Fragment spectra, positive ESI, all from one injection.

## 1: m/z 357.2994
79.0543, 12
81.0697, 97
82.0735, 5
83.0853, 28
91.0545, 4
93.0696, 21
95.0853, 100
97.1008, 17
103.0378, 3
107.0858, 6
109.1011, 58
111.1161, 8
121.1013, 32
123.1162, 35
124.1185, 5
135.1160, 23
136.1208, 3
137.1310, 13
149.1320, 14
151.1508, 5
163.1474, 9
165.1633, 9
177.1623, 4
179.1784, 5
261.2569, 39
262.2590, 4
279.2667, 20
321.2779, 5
C21H41O4+; most likely C21H40O4 as [M+H]+. No structure assigned. Retention time: 336 s.
Peak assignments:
79.0543 = C6H7+
81.0697 = C6H9+
83.0853 = C6H11+
93.0696 = C7H9+
95.0853 = C7H11+
97.1008 = C7H13+
107.0858 = C8H11+
109.1011 = C8H13+
111.1161 = C8H15+
121.1013 = C9H13+
123.1162 = C9H15+
135.1160 = C10H15+
149.1320 = C11H17+
163.1474 = C12H19+
165.1633 = C12H21+
179.1784 = C13H23+
261.2569 = C19H33+ (loss of C2H8O4)
279.2667 = C19H35O+ (loss of C2H6O3)
321.2779 = C21H37O2+ (loss of 2 H2O)

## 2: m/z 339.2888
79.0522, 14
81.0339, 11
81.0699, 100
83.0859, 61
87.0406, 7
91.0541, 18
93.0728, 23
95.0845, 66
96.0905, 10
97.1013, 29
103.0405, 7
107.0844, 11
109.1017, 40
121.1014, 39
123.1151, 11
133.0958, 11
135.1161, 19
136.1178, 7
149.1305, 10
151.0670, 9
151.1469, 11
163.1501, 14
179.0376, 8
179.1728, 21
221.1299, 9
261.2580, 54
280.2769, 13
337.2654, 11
Ion formula C21H39O3+; adduct and structure open. Retention time: 338 s.
Peak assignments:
81.0339 = C5H5O+
81.0699 = C6H9+
83.0859 = C6H11+
91.0541 = C7H7+
95.0845 = C7H11+
97.1013 = C7H13+
107.0844 = C8H11+
109.1017 = C8H13+
121.1014 = C9H13+
135.1161 = C10H15+
151.1469 = C11H19+
261.2580 = C19H33+ (loss of C2H6O3)

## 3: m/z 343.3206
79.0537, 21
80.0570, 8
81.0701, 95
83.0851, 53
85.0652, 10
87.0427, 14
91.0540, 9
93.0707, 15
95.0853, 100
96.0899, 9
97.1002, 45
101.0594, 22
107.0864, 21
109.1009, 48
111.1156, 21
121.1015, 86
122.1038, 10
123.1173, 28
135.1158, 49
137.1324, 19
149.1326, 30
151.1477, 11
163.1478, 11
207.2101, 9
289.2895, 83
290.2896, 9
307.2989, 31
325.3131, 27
C21H43O3+; most likely C21H42O3 as [M+H]+. No structure assigned. Retention time: 334 s.
Peak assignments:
79.0537 = C6H7+
81.0701 = C6H9+
83.0851 = C6H11+
85.0652 = C5H9O+
91.0540 = C7H7+
93.0707 = C7H9+
95.0853 = C7H11+
97.1002 = C7H13+
101.0594 = C5H9O2+
109.1009 = C8H13+
121.1015 = C9H13+
123.1173 = C9H15+
135.1158 = C10H15+
137.1324 = C10H17+
149.1326 = C11H17+
151.1477 = C11H19+
163.1478 = C12H19+
289.2895 = C21H37+ (loss of 3 H2O)
307.2989 = C21H39O+ (loss of 2 H2O)

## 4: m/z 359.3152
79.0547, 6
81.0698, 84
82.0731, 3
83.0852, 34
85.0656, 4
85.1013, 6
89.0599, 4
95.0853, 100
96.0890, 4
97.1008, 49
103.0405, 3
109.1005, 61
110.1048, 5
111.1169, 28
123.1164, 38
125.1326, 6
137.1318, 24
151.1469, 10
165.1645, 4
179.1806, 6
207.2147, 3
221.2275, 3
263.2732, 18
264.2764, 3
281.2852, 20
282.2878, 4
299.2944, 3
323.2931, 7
C21H43O4+; most likely C21H42O4 as [M+H]+. No structure assigned. Retention time: 365 s.
Peak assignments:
79.0547 = C6H7+
81.0698 = C6H9+
83.0852 = C6H11+
85.1013 = C6H13+
95.0853 = C7H11+
97.1008 = C7H13+
109.1005 = C8H13+
111.1169 = C8H15+
123.1164 = C9H15+
125.1326 = C9H17+
137.1318 = C10H17+
151.1469 = C11H19+
263.2732 = C19H35+ (loss of C2H8O4)
323.2931 = C21H39O2+ (loss of 2 H2O)
Candidates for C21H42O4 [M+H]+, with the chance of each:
CCCCCCCCCCCCCCCC(O)CC(O)COC(C)=O (in silico) (15%)
something else (85%)

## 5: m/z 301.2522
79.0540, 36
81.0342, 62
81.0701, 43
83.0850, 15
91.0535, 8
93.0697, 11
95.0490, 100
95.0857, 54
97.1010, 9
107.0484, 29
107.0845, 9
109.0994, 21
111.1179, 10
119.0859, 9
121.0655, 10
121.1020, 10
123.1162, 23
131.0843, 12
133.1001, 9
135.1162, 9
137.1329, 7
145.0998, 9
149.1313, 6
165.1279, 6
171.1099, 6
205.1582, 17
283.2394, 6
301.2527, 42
Ion formula C21H33O+; adduct and structure open. Retention time: 328 s.
Peak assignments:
79.0540 = C6H7+
81.0342 = C5H5O+
81.0701 = C6H9+
83.0850 = C6H11+
91.0535 = C7H7+
93.0697 = C7H9+
95.0490 = C6H7O+
95.0857 = C7H11+
97.1010 = C7H13+
107.0484 = C7H7O+
107.0845 = C8H11+
119.0859 = C9H11+
121.0655 = C8H9O+
123.1162 = C9H15+
131.0843 = C10H11+
133.1001 = C10H13+
135.1162 = C10H15+
137.1329 = C10H17+
149.1313 = C11H17+
165.1279 = C11H17O+
205.1582 = C14H21O+ (loss of C7H12)
301.2527 = C21H33O+ precursor

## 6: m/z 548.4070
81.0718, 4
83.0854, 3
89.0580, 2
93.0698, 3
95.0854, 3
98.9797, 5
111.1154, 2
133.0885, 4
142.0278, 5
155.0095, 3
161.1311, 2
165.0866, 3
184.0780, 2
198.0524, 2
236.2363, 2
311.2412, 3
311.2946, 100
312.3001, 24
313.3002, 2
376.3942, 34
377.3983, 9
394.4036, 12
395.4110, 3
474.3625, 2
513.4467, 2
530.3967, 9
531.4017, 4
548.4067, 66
Best formula C29H58NO6P as [M+H]+; not identified further. Retention time: 384 s.
Peak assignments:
311.2946 = C20H39O2+
376.3942 = C26H50N+
394.4036 = C26H52NO+
530.3967 = C29H57NO5P+ (loss of H2O)
548.4067 = C29H59NO6P+ precursor

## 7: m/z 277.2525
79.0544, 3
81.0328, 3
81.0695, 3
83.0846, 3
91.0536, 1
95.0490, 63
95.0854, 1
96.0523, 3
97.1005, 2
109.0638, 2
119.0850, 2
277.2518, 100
Ion formula C19H33O+; adduct and structure open. Retention time: 349 s.
Peak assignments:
79.0544 = C6H7+
81.0328 = C5H5O+
81.0695 = C6H9+
83.0846 = C6H11+
95.0490 = C6H7O+
277.2518 = C19H33O+ precursor
Candidates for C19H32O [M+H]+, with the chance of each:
2-pentadec-14-enylfuran, C=CCCCCCCCCCCCCCc1ccco1 (11%)
something else (89%)

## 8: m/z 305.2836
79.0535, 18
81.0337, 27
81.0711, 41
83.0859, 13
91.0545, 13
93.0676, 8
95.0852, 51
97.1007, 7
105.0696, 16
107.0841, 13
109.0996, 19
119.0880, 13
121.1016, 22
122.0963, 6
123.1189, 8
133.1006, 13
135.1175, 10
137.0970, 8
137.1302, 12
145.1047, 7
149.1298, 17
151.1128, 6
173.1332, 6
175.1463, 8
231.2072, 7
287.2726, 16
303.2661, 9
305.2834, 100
Ion formula C21H37O+; adduct and structure open. Retention time: 343 s.
Peak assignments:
79.0535 = C6H7+
81.0337 = C5H5O+
83.0859 = C6H11+
91.0545 = C7H7+
95.0852 = C7H11+
97.1007 = C7H13+
105.0696 = C8H9+
121.1016 = C9H13+
133.1006 = C10H13+
135.1175 = C10H15+
287.2726 = C21H35+ (loss of H2O)
305.2834 = C21H37O+ precursor

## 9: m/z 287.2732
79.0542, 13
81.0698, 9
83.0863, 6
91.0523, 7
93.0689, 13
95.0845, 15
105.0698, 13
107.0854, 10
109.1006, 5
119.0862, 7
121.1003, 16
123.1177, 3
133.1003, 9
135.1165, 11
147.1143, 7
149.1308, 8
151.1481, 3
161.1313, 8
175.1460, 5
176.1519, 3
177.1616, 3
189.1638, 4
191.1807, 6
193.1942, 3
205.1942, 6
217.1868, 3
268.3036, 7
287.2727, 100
Ion formula C21H35+; adduct and structure open. Retention time: 342 s.
Peak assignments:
79.0542 = C6H7+
81.0698 = C6H9+
83.0863 = C6H11+
93.0689 = C7H9+
95.0845 = C7H11+
105.0698 = C8H9+
107.0854 = C8H11+
109.1006 = C8H13+
119.0862 = C9H11+
121.1003 = C9H13+
133.1003 = C10H13+
135.1165 = C10H15+
151.1481 = C11H19+
161.1313 = C12H17+
189.1638 = C14H21+ (loss of C7H14)
193.1942 = C14H25+ (loss of C7H10)
205.1942 = C15H25+ (loss of C6H10)
287.2727 = C21H35+ precursor

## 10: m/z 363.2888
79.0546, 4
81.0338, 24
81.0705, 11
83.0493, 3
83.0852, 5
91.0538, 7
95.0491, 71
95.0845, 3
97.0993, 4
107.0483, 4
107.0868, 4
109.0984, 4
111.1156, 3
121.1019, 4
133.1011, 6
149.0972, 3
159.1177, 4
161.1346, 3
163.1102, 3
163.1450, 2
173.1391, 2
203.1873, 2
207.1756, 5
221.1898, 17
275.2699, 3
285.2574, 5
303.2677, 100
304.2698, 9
Ion formula C23H39O3+; adduct and structure open. Retention time: 359 s.
Peak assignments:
79.0546 = C6H7+
81.0338 = C5H5O+
81.0705 = C6H9+
83.0852 = C6H11+
91.0538 = C7H7+
95.0491 = C6H7O+
107.0483 = C7H7O+
133.1011 = C10H13+
221.1898 = C15H25O+
285.2574 = C21H33+ (loss of C2H6O3)
303.2677 = C21H35O+ (loss of C2H4O2)

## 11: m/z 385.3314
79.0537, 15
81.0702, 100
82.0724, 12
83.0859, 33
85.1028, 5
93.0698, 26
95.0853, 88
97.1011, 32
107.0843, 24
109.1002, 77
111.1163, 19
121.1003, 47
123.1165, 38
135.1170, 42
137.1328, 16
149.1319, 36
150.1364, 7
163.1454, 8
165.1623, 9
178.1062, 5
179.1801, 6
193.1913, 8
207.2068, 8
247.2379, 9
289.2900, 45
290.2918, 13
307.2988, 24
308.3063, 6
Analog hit: Avocadene 2-acetate | C=CCCCCCCCCCCCC(O)CC(CO)OC(C)=O | [M+H]+ | delta +56.0626 | +C4H8. That gives C23H44O4 ([M+H]+). Most simply C4H8 more (longer chain), position undetermined. The formula is firmer than the structure. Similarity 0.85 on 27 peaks. Retention time: 372 s.
Peak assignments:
79.0537 = C6H7+
81.0702 = C6H9+
83.0859 = C6H11+
93.0698 = C7H9+
95.0853 = C7H11+
97.1011 = C7H13+
109.1002 = C8H13+
111.1163 = C8H15+
121.1003 = C9H13+
123.1165 = C9H15+
135.1170 = C10H15+
137.1328 = C10H17+
149.1319 = C11H17+
179.1801 = C13H23+
289.2900 = C21H37+ (loss of C2H8O4)
307.2988 = C21H39O+ (loss of C2H6O3)

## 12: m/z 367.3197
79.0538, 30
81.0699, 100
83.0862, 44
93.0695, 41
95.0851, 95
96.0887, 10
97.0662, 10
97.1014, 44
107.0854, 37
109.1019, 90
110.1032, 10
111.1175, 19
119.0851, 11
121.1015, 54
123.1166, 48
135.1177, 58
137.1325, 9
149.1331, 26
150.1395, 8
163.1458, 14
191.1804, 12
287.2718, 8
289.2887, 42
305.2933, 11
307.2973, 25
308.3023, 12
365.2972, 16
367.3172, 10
Ion formula C23H43O3+; adduct and structure open. Retention time: 372 s.
Peak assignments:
79.0538 = C6H7+
81.0699 = C6H9+
83.0862 = C6H11+
93.0695 = C7H9+
95.0851 = C7H11+
97.1014 = C7H13+
107.0854 = C8H11+
109.1019 = C8H13+
111.1175 = C8H15+
119.0851 = C9H11+
121.1015 = C9H13+
123.1166 = C9H15+
137.1325 = C10H17+
149.1331 = C11H17+
287.2718 = C21H35+ (loss of C2H8O3)
289.2887 = C21H37+ (loss of C2H6O3)
307.2973 = C21H39O+ (loss of C2H4O2)
367.3172 = C23H43O3+ precursor

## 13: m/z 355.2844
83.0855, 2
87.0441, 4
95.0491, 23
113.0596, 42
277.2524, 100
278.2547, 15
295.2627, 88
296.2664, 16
C21H39O4+; most likely C21H38O4 as [M+H]+. No structure assigned. Retention time: 355 s.
Peak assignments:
95.0491 = C6H7O+
113.0596 = C6H9O2+
277.2524 = C19H33O+ (loss of C2H6O3)
295.2627 = C19H35O2+ (loss of C2H4O2)
Candidates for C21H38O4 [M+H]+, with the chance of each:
Persenone B, CCCCCCCCCCCCCC=CC(=O)CC(O)COC(C)=O (45%)
C=CCCCCCCCC(O)C1CC(OC(C)=O)C(CCCCC)O1 (3%)
something else (52%)

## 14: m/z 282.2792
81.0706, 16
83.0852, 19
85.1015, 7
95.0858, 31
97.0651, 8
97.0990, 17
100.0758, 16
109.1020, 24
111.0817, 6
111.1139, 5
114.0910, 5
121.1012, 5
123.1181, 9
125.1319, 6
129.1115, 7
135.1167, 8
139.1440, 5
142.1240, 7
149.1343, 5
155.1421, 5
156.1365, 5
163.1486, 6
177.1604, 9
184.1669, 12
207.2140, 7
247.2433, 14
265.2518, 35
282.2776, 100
Ion formula C18H36NO+; adduct and structure open. Retention time: 353 s.
Peak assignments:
81.0706 = C6H9+
83.0852 = C6H11+
85.1015 = C6H13+
95.0858 = C7H11+
97.0651 = C6H9O+
100.0758 = C5H10NO+
109.1020 = C8H13+
114.0910 = C6H12NO+
121.1012 = C9H13+
125.1319 = C9H17+
135.1167 = C10H15+
155.1421 = C10H19O+
265.2518 = C18H33O+ (loss of NH3)
282.2776 = C18H36NO+ precursor

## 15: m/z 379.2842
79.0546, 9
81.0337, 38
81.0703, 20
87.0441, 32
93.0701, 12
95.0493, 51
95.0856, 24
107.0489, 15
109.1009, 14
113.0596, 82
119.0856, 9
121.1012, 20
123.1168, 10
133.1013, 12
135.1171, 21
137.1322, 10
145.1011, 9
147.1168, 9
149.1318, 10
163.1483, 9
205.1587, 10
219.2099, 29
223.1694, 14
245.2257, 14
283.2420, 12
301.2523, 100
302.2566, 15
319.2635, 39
Ion formula C23H39O4+; adduct and structure open. Retention time: 333 s.
Peak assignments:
79.0546 = C6H7+
81.0337 = C5H5O+
81.0703 = C6H9+
87.0441 = C4H7O2+
93.0701 = C7H9+
95.0493 = C6H7O+
95.0856 = C7H11+
107.0489 = C7H7O+
109.1009 = C8H13+
113.0596 = C6H9O2+
119.0856 = C9H11+
121.1012 = C9H13+
123.1168 = C9H15+
133.1013 = C10H13+
135.1171 = C10H15+
137.1322 = C10H17+
145.1011 = C11H13+
147.1168 = C11H15+
149.1318 = C11H17+
163.1483 = C12H19+
205.1587 = C14H21O+
219.2099 = C16H27+
223.1694 = C14H23O2+
245.2257 = C18H29+
283.2420 = C21H31+ (loss of C2H8O4)
301.2523 = C21H33O+ (loss of C2H6O3)
319.2635 = C21H35O2+ (loss of C2H4O2)

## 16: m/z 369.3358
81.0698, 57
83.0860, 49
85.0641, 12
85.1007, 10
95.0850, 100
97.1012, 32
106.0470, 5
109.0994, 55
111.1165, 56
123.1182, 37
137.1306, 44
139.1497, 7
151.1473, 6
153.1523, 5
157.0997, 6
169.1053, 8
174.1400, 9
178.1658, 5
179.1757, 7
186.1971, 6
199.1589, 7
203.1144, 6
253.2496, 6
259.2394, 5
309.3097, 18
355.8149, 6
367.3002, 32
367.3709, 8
Ion formula C23H45O3+; adduct and structure open. Retention time: 410 s.
Peak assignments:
81.0698 = C6H9+
83.0860 = C6H11+
85.0641 = C5H9O+
85.1007 = C6H13+
95.0850 = C7H11+
97.1012 = C7H13+
111.1165 = C8H15+
151.1473 = C11H19+

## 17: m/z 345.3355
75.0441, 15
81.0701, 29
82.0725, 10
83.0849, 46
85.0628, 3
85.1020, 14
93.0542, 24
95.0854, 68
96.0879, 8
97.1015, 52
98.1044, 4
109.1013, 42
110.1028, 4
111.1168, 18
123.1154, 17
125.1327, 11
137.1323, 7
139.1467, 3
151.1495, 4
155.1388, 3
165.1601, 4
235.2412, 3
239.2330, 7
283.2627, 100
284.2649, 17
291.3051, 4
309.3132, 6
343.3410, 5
Best ion formula, uncertain: C21H45O3+. Retention time: 373 s.
Peak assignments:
75.0441 = C3H7O2+
81.0701 = C6H9+
83.0849 = C6H11+
85.1020 = C6H13+
93.0542 = C3H9O3+
95.0854 = C7H11+
97.1015 = C7H13+
109.1013 = C8H13+
111.1168 = C8H15+
125.1327 = C9H17+
137.1323 = C10H17+
283.2627 = C18H35O2+ (loss of C3H10O)
291.3051 = C21H39+ (loss of 3 H2O)
309.3132 = C21H41O+ (loss of 2 H2O)

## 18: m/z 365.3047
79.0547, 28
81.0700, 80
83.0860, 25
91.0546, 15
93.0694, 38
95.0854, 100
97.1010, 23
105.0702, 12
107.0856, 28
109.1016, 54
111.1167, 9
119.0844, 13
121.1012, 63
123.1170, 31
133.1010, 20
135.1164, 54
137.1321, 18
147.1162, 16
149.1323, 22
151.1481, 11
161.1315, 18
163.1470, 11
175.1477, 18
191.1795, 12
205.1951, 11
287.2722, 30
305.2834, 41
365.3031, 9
Ion formula C23H41O3+; adduct and structure open. Retention time: 343 s.
Peak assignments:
79.0547 = C6H7+
81.0700 = C6H9+
83.0860 = C6H11+
91.0546 = C7H7+
93.0694 = C7H9+
95.0854 = C7H11+
97.1010 = C7H13+
105.0702 = C8H9+
107.0856 = C8H11+
109.1016 = C8H13+
111.1167 = C8H15+
119.0844 = C9H11+
121.1012 = C9H13+
123.1170 = C9H15+
133.1010 = C10H13+
135.1164 = C10H15+
137.1321 = C10H17+
147.1162 = C11H15+
149.1323 = C11H17+
151.1481 = C11H19+
161.1315 = C12H17+
163.1470 = C12H19+
175.1477 = C13H19+
191.1795 = C14H23+
205.1951 = C15H25+
287.2722 = C21H35+ (loss of C2H6O3)
305.2834 = C21H37O+ (loss of C2H4O2)
365.3031 = C23H41O3+ precursor

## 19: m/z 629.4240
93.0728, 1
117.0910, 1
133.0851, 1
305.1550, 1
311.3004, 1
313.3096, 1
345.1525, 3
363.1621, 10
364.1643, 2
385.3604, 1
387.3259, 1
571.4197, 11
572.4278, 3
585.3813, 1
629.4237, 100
C32H62NaO10+; most likely C32H62O10 as [M+Na]+. No structure assigned. Likely class: Carboxylic acids and derivatives. Retention time: 378 s.
Peak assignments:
117.0910 = C6H13O2+
133.0851 = C6H13O3+
305.1550 = C12H26NaO7+
313.3096 = C20H41O2+
363.1621 = C14H28NaO9+
629.4237 = C32H62NaO10+ precursor
Candidates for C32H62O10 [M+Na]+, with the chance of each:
CCCCCCCCCCCCCCCCCC(=O)OCCOCCOCCOCCOCCOCCOCC(=O)O (51%)
something else (49%)

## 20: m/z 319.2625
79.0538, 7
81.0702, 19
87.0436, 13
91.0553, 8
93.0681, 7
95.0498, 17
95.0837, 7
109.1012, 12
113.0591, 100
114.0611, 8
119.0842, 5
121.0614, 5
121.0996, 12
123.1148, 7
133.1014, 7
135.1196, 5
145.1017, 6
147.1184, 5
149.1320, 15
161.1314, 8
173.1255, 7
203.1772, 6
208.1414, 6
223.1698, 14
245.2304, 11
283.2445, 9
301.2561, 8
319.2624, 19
Ion formula C21H35O2+; adduct and structure open. Retention time: 335 s.
Peak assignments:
79.0538 = C6H7+
81.0702 = C6H9+
87.0436 = C4H7O2+
95.0498 = C6H7O+
109.1012 = C8H13+
113.0591 = C6H9O2+
133.1014 = C10H13+
145.1017 = C11H13+
149.1320 = C11H17+
161.1314 = C12H17+
223.1698 = C14H23O2+ (loss of C7H12)
319.2624 = C21H35O2+ precursor

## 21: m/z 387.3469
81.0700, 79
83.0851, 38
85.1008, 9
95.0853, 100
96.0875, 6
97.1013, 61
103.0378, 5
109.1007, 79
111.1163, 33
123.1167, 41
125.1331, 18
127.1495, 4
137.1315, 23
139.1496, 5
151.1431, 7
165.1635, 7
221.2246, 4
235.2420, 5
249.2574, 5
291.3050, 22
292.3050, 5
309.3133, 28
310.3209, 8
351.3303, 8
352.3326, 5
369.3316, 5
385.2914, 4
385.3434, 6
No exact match. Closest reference: 2,4-dihydroxyheptadecyl acetate, CCCCCCCCCCCCCC(O)CC(O)COC(C)=O ([M+H]+ 331.2843), shifted by +56.0626 (+C4H8). That gives C23H46O4 ([M+H]+). Reads as C4H8 more (longer chain). Treat the relationship as a lead only. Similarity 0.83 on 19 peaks. Retention time: 411 s.
Peak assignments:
81.0700 = C6H9+
83.0851 = C6H11+
95.0853 = C7H11+
97.1013 = C7H13+
109.1007 = C8H13+
111.1163 = C8H15+
123.1167 = C9H15+
125.1331 = C9H17+
137.1315 = C10H17+
165.1635 = C12H21+
291.3050 = C21H39+ (loss of C2H8O4)
309.3133 = C21H41O+ (loss of C2H6O3)

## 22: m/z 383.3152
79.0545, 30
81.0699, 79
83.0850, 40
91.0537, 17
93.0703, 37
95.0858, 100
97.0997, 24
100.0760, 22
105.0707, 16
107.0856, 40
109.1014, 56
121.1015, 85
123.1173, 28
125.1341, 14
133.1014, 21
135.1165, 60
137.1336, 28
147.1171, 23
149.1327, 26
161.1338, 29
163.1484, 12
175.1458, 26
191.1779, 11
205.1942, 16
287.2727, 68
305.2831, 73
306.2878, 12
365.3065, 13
C23H43O4+; most likely C23H42O4 as [M+H]+. No structure assigned. Likely class: Fatty Acyls. Retention time: 330 s.
Peak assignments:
79.0545 = C6H7+
81.0699 = C6H9+
83.0850 = C6H11+
91.0537 = C7H7+
93.0703 = C7H9+
95.0858 = C7H11+
105.0707 = C8H9+
107.0856 = C8H11+
109.1014 = C8H13+
121.1015 = C9H13+
123.1173 = C9H15+
133.1014 = C10H13+
135.1165 = C10H15+
147.1171 = C11H15+
149.1327 = C11H17+
163.1484 = C12H19+
205.1942 = C15H25+
287.2727 = C21H35+ (loss of C2H8O4)
305.2831 = C21H37O+ (loss of C2H6O3)
Candidates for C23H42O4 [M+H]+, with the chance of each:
2,4-dihydroxyhenicosa-12,15-dienyl acetate, CCCCCC=CCC=CCCCCCCCC(O)CC(O)COC(C)=O (37%)
something else (63%)

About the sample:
Species: Homo sapiens
Instrument: maXis
Study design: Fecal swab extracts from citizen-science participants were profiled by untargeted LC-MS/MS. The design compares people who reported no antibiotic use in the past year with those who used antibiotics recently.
Extract: 90% ethanol
Method: RP C18 LC-MS/MS positive, maXis qTOF
Material: feces (swab extract)
Project: AMG 500 antibiotics 09222016
Tags: Fecal, American Gut, antibiotic
Repository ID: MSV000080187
